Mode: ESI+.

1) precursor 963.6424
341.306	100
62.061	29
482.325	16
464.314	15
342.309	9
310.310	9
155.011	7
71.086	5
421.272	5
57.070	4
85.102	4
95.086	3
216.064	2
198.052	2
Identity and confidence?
Composition C46H97N2O14P2+; not identified further. Retention time: 6.8 min.
Fragment ions: 57.070 C4H9+; 62.061 C2H8NO+; 71.086 C5H11+; 155.011 C3H8O5P+; 310.310 C20H40NO+; 341.306 C21H41O3+; 464.314 C23H47NO6P+

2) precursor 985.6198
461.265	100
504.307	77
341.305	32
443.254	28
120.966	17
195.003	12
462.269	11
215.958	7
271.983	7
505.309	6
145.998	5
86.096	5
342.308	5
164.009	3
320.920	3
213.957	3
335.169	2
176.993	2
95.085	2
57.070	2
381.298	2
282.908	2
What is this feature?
Composition C46H96N2NaO14P2+; not identified further. Likely class: Glycerophospholipids. Retention time: 6.8 min.
Fragment ions: 86.096 C5H12N+; 145.998 C2H6NNaO3P+

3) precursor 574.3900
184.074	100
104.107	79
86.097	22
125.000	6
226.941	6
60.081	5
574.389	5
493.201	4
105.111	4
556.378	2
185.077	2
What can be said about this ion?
Level 3: LPC 22:3 | C30H56NO7P | [M+H]+. Retention time: 6.8 min.
Fragment ions: 60.081 C3H10N+; 86.097 C5H12N+; 104.107 C5H14NO+; 125.000 C2H6O4P+; 184.074 C5H15NO4P+; 574.389 C30H57NO7P+ (precursor)

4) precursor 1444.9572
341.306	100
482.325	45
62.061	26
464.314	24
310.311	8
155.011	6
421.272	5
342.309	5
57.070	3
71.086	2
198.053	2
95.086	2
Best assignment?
Unknown. Retention time: 6.8 min.

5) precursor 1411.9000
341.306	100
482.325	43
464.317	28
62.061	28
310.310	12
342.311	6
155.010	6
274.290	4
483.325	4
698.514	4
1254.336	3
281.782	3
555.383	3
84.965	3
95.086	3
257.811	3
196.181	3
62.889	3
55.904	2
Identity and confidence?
No annotation. Retention time: 6.8 min.

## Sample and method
Source: Mus musculus
MS platform: Q Exactive
Extract: methanol-water (1:1)
Method: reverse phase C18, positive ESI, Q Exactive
Study: ABX 3D Mouse Plates 1-16
MassIVE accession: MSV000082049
